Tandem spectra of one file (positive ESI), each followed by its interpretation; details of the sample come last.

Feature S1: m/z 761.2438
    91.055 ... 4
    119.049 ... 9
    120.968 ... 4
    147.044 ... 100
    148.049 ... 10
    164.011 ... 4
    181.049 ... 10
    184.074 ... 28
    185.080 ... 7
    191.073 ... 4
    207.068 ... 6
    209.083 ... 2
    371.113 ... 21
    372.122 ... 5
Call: No confident match or formula. RT = 245 s

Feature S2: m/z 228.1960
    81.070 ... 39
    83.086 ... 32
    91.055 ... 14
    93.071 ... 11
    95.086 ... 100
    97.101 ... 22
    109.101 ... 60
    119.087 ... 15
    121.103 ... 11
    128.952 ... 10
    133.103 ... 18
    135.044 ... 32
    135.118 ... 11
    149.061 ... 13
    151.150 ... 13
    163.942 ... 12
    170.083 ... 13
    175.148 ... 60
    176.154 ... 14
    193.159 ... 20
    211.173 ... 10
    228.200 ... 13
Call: The ion is C13H26NO2+. RT = 244 s.
Assigned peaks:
m/z 81.070 C6H9+
m/z 83.086 C6H11+
m/z 91.055 C7H7+
m/z 93.071 C7H9+
m/z 95.086 C7H11+
m/z 97.101 C7H13+
m/z 109.101 C8H13+
m/z 175.148 C13H19+
m/z 193.159 C13H21O+

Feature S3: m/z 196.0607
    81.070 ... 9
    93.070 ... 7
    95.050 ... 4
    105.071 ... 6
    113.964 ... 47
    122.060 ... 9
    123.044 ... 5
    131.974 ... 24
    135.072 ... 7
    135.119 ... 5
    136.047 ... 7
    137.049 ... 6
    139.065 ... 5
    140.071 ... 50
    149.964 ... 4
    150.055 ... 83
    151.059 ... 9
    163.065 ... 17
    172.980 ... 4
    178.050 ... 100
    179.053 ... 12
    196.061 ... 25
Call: Likely formula C9H9NO4 ([M+H]+, ion C9H10NO4+). RT = 257 s.
Structure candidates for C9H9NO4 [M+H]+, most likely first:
2-Hydroxy-7-methoxy-2H-1,4-benzoxazin-3(4H)-one, COc1ccc2c(c1)OC(O)C(=O)N2, p=0.42
not listed, p=0.58
Assigned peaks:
m/z 81.070 C6H9+
m/z 93.070 C7H9+
m/z 95.050 C6H7O+
m/z 122.060 C7H8NO+
m/z 123.044 C7H7O2+
m/z 140.071 C7H10NO2+
m/z 150.055 C8H8NO2+
m/z 178.050 C9H8NO3+
m/z 196.061 C9H10NO4+ precursor

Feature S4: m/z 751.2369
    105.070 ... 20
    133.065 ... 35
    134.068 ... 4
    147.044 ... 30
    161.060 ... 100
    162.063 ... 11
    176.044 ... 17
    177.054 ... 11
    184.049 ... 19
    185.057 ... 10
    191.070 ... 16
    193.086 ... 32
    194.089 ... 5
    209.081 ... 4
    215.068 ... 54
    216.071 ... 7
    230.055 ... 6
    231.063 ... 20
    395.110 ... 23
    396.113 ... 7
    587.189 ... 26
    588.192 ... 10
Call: Likely formula C40H40O13 ([M+Na]+, ion C40H40NaO13+). RT = 287 s.
Assigned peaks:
m/z 105.070 C8H9+
m/z 133.065 C9H9O+
m/z 147.044 C9H7O2+
m/z 161.060 C10H9O2+
m/z 176.044 C8H9NaO3+•
m/z 177.054 C10H9O3+
m/z 184.049 C10H9NaO2+•
m/z 185.057 C10H10NaO2+
m/z 191.070 C11H11O3+
m/z 193.086 C11H13O3+
m/z 209.081 C11H13O4+
m/z 215.068 C11H12NaO3+
m/z 231.063 C11H12NaO4+
m/z 395.110 C20H20NaO7+

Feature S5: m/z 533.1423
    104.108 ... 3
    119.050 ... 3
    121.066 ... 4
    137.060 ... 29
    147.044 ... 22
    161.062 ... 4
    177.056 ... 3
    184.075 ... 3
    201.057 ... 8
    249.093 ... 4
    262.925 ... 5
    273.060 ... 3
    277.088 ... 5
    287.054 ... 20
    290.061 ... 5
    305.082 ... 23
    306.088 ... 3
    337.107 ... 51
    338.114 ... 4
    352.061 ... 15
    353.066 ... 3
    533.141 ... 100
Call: Unknown. RT = 246 s

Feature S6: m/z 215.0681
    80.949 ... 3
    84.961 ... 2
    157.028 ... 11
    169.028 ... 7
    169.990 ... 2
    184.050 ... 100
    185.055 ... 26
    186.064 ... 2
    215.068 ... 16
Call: The ion is C11H12NaO3+. This ion alone may not settle the call. RT = 257 s.
Assigned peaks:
m/z 184.050 C10H9NaO2+•
m/z 215.068 C11H12NaO3+ precursor

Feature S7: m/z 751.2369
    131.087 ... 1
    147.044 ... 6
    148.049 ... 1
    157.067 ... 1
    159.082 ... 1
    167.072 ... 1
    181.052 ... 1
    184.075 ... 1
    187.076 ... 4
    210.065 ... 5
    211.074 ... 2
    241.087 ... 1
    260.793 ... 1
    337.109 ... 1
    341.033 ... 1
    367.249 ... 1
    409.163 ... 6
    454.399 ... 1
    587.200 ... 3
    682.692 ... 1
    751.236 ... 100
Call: Likely formula C40H40O13 ([M+Na]+, ion C40H40NaO13+). This ion alone may not settle the call. RT = 264 s.
Assigned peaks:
m/z 147.044 C9H7O2+
m/z 187.076 C12H11O2+
m/z 210.065 C12H11NaO2+•
m/z 241.087 C15H13O3+
m/z 337.109 C11H22NaO10+
m/z 341.033 C8H14NaO13+
m/z 751.236 C40H40NaO13+ precursor

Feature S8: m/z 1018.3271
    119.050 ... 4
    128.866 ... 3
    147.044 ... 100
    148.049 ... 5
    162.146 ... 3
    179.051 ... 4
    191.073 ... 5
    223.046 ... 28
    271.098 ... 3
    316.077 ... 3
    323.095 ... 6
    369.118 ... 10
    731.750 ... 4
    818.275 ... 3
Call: Unknown. RT = 240 s

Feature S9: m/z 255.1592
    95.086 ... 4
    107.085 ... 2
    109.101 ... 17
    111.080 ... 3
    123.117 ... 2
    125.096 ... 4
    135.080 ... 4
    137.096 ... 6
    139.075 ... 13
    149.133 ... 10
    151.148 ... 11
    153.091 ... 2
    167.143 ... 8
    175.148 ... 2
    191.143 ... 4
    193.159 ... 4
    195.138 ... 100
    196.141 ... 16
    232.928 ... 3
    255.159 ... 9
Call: Likely formula C14H22O4 ([M+H]+, ion C14H23O4+). RT = 249 s.
Assigned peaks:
m/z 95.086 C7H11+
m/z 109.101 C8H13+
m/z 125.096 C8H13O+
m/z 137.096 C9H13O+
m/z 139.075 C8H11O2+
m/z 149.133 C11H17+
m/z 151.148 C11H19+
m/z 167.143 C11H19O+
m/z 191.143 C13H19O+
m/z 195.138 C12H19O2+
m/z 255.159 C14H23O4+ precursor

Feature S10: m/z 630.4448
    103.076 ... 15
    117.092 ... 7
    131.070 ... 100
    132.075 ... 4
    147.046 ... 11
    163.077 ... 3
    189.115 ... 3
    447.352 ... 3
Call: Likely formula C30H60O12 ([M+NH4]+, ion C30H64NO12+). RT = 270 s.
Structure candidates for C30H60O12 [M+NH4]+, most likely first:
CC(O)COC(C)COC(C)COC(C)COC(C)COC(C)COC(C)COC(C)COC(C)COC(C)C(=O)O (in silico), p=0.09
CC(O)COC(C)COC(C)COC(C)COC(C)COC(C)COC(C)COC(C)COC(C)COCCC(=O)O, p=0.06
not listed, p=0.85
Assigned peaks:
m/z 103.076 C5H11O2+
m/z 117.092 C6H13O2+
m/z 131.070 C6H11O3+

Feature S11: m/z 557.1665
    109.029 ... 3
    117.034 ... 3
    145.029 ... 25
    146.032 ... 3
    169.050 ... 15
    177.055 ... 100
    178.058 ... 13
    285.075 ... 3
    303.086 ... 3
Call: The ion is C28H29O12+. Class: Cinnamic acids and derivatives. RT = 253 s.
Assigned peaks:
m/z 145.029 C9H5O2+
m/z 169.050 C8H9O4+
m/z 177.055 C10H9O3+

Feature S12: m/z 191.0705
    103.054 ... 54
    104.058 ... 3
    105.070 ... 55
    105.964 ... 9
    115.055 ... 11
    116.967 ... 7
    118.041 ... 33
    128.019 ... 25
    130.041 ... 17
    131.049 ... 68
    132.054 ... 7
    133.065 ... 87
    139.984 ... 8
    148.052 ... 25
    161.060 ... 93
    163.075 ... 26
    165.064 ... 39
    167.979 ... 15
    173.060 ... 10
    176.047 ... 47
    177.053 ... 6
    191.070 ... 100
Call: The ion is C11H11O3+. RT = 287 s.
Assigned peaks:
m/z 103.054 C8H7+
m/z 105.070 C8H9+
m/z 115.055 C9H7+
m/z 118.041 C8H6O+•
m/z 130.041 C9H6O+•
m/z 131.049 C9H7O+
m/z 133.065 C9H9O+
m/z 148.052 C9H8O2+•
m/z 161.060 C10H9O2+
m/z 163.075 C10H11O2+
m/z 173.060 C11H9O2+
m/z 176.047 C10H8O3+•
m/z 191.070 C11H11O3+ precursor

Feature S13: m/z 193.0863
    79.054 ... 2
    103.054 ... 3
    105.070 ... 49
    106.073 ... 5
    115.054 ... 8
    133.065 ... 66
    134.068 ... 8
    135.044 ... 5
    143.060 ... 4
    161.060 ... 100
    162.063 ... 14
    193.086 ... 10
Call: The ion is C11H13O3+. RT = 257 s.
Assigned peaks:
m/z 105.070 C8H9+
m/z 115.054 C9H7+
m/z 133.065 C9H9O+
m/z 135.044 C8H7O2+
m/z 161.060 C10H9O2+
m/z 193.086 C11H13O3+ precursor

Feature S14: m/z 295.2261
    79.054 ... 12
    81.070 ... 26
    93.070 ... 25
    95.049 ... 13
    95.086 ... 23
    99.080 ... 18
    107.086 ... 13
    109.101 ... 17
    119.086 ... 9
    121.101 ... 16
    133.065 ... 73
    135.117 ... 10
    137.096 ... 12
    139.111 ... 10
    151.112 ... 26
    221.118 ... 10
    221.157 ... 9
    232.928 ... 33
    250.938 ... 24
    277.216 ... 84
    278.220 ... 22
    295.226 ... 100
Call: Likely formula C18H30O3 ([M+H]+, ion C18H31O3+). RT = 288 s.
Assigned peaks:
m/z 79.054 C6H7+
m/z 81.070 C6H9+
m/z 93.070 C7H9+
m/z 95.049 C6H7O+
m/z 95.086 C7H11+
m/z 99.080 C6H11O+
m/z 107.086 C8H11+
m/z 109.101 C8H13+
m/z 119.086 C9H11+
m/z 121.101 C9H13+
m/z 133.065 C9H9O+
m/z 135.117 C10H15+
m/z 137.096 C9H13O+
m/z 139.111 C9H15O+
m/z 151.112 C10H15O+
m/z 277.216 C18H29O2+
m/z 295.226 C18H31O3+ precursor

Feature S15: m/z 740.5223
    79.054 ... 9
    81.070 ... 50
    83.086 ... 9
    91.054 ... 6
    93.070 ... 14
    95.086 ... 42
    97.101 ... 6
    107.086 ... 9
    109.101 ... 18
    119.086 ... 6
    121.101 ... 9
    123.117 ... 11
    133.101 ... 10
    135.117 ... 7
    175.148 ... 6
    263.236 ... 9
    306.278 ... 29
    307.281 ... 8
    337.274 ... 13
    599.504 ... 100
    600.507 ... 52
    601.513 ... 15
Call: Fragments are those of a phosphatidylethanolamine. Mass fits PE 36:4, C41H74NO8P, as [M+H]+. Only the total of carbons and double bonds is known. RT = 292 s.
Assigned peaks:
m/z 79.054 C6H7+
m/z 81.070 C6H9+
m/z 83.086 C6H11+
m/z 91.054 C7H7+
m/z 93.070 C7H9+
m/z 95.086 C7H11+
m/z 97.101 C7H13+
m/z 107.086 C8H11+
m/z 109.101 C8H13+
m/z 119.086 C9H11+
m/z 121.101 C9H13+
m/z 123.117 C9H15+
m/z 133.101 C10H13+
m/z 135.117 C10H15+
m/z 175.148 C13H19+
m/z 263.236 C18H31O+
m/z 306.278 C20H36NO+
m/z 337.274 C21H37O3+
m/z 599.504 C39H67O4+

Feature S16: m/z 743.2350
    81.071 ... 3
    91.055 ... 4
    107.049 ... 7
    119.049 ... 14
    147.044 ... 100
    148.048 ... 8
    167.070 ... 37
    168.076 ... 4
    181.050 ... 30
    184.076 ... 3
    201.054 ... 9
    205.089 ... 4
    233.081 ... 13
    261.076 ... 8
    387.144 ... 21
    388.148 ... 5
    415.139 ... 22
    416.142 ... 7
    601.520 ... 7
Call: No annotation. RT = 263 s

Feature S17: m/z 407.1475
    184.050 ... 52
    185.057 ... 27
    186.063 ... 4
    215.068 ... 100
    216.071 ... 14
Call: Not annotated. RT = 258 s

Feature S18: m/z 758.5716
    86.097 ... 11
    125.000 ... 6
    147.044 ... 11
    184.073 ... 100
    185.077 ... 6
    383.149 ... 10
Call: Fragments are those of a phosphatidylcholine. Mass fits PC 34:2, C42H80NO8P, as [M+H]+. Only the total of carbons and double bonds is known. RT = 275 s.
Assigned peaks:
m/z 86.097 C5H12N+
m/z 125.000 C2H6O4P+
m/z 147.044 C9H7O2+
m/z 184.073 C5H15NO4P+

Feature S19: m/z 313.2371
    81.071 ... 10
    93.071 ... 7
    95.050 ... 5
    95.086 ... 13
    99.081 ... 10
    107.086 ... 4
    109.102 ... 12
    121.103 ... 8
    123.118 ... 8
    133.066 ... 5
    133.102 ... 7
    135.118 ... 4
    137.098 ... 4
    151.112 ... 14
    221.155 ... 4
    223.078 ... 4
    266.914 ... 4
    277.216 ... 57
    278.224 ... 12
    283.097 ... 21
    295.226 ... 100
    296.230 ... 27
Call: The ion is C18H33O4+. This ion alone may not settle the call. RT = 289 s.
Assigned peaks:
m/z 81.071 C6H9+
m/z 93.071 C7H9+
m/z 95.050 C6H7O+
m/z 95.086 C7H11+
m/z 99.081 C6H11O+
m/z 107.086 C8H11+
m/z 133.102 C10H13+
m/z 135.118 C10H15+
m/z 151.112 C10H15O+
m/z 277.216 C18H29O2+
m/z 278.224 C18H30O2+•
m/z 295.226 C18H31O3+

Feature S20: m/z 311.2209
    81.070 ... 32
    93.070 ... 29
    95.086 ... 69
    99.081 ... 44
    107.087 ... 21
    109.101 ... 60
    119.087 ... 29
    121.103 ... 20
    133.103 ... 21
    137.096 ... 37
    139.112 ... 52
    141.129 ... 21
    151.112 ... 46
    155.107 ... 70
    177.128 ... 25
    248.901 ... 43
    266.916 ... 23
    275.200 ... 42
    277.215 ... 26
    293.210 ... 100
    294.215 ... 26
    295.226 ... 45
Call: The ion is C18H31O4+. RT = 251 s.
Assigned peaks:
m/z 81.070 C6H9+
m/z 93.070 C7H9+
m/z 95.086 C7H11+
m/z 99.081 C6H11O+
m/z 109.101 C8H13+
m/z 137.096 C9H13O+
m/z 139.112 C9H15O+
m/z 151.112 C10H15O+
m/z 155.107 C9H15O2+
m/z 177.128 C12H17O+
m/z 275.200 C18H27O2+
m/z 293.210 C18H29O3+

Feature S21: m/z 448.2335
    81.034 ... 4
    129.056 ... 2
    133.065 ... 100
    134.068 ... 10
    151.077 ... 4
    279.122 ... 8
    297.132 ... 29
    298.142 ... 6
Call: Likely formula C24H30O7 ([M+NH4]+, ion C24H34NO7+). RT = 276 s.
Assigned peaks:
m/z 81.034 C5H5O+
m/z 133.065 C9H9O+
m/z 279.122 C15H19O5+
m/z 297.132 C15H21O6+

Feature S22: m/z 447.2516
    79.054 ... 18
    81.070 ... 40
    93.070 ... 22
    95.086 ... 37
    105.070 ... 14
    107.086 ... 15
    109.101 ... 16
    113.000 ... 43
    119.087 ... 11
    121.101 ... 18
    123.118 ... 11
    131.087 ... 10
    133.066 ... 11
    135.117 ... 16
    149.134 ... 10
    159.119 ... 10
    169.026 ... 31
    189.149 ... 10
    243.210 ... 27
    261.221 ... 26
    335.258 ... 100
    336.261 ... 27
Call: Likely formula C22H39O7P ([M+H]+, ion C22H40O7P+). RT = 269 s.
Structure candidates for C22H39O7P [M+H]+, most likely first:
CCC=CCC=CCC=CCCCCCCCC(=O)OCC(O)COP(=O)(O)OC (in silico), p=0.11
CCC=CCC=CCC=CCCCCCCCC(=O)OC(CO)COP(=O)(O)OC (in silico), p=0.04
not listed, p=0.85
Assigned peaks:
m/z 79.054 C6H7+
m/z 81.070 C6H9+
m/z 93.070 C7H9+
m/z 95.086 C7H11+
m/z 105.070 C8H9+
m/z 107.086 C8H11+
m/z 109.101 C8H13+
m/z 113.000 CH6O4P+
m/z 121.101 C9H13+
m/z 135.117 C10H15+
m/z 169.026 C4H10O5P+
m/z 189.149 C10H21O3+
m/z 243.210 C18H27+
m/z 261.221 C18H29O+
m/z 335.258 C21H35O3+

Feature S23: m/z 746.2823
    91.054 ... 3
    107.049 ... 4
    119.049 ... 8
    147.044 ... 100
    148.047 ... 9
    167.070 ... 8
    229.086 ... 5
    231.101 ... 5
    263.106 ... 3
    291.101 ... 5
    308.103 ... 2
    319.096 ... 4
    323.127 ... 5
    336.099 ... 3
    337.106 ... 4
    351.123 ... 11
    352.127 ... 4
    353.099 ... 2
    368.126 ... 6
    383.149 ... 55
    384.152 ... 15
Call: Likely formula C40H40O13 ([M+NH4]+, ion C40H44NO13+). RT = 263 s.
Structure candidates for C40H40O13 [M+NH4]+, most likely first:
COc1cc(C2OC(c3cc(OC)c(O)c(OC)c3)C(COC(=O)C=Cc3ccc(O)cc3)C2COC(=O)C=Cc2ccc(O)cc2)cc(OC)c1O, p=0.30
COc1cc(C2OC(c3cc(OC)c(O)c(OC)c3)C(COC(=O)C=Cc3ccc(O)cc3)C2COC(=O)C=Cc2ccc(O)cc2)cc(CO)c1O, p=0.07
not listed, p=0.63
Assigned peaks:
m/z 119.049 C8H7O+
m/z 147.044 C9H7O2+
m/z 167.070 C9H11O3+
m/z 229.086 C14H13O3+
m/z 231.101 C14H15O3+
m/z 291.101 C19H15O3+
m/z 323.127 C20H19O4+
m/z 351.123 C21H19O5+
m/z 383.149 C22H23O6+

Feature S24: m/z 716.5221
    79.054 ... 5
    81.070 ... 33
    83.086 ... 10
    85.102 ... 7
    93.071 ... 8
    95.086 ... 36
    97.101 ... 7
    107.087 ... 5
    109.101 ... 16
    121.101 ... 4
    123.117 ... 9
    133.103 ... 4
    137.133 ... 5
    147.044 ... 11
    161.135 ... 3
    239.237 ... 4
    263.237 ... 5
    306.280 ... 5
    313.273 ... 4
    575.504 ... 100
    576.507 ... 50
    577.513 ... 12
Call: Fragments are those of a phosphatidylethanolamine. Mass fits PE 34:2, C39H74NO8P, as [M+H]+. RT = 292 s.
Assigned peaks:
m/z 79.054 C6H7+
m/z 81.070 C6H9+
m/z 83.086 C6H11+
m/z 85.102 C6H13+
m/z 95.086 C7H11+
m/z 97.101 C7H13+
m/z 109.101 C8H13+
m/z 121.101 C9H13+
m/z 123.117 C9H15+
m/z 137.133 C10H17+
m/z 147.044 C9H7O2+
m/z 239.237 C16H31O+
m/z 263.237 C18H31O+
m/z 306.280 C20H36NO+
m/z 575.504 C37H67O4+

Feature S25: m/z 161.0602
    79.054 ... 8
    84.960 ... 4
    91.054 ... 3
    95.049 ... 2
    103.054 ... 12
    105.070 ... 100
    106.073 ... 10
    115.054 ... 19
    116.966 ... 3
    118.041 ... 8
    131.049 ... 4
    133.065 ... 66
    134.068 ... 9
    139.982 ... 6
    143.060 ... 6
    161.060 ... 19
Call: The ion is C10H9O2+. RT = 256 s.
Assigned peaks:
m/z 79.054 C6H7+
m/z 103.054 C8H7+
m/z 105.070 C8H9+
m/z 115.054 C9H7+
m/z 133.065 C9H9O+
m/z 161.060 C10H9O2+ precursor

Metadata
Organism or sample type: Zea mays with Bacillus subtilis
Mass spectrometer: Q-Exactive
Preparation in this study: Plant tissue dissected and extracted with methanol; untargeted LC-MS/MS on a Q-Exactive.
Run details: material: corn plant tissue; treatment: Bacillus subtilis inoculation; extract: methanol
Project: Corn-Bacillus Interaction V
Keywords: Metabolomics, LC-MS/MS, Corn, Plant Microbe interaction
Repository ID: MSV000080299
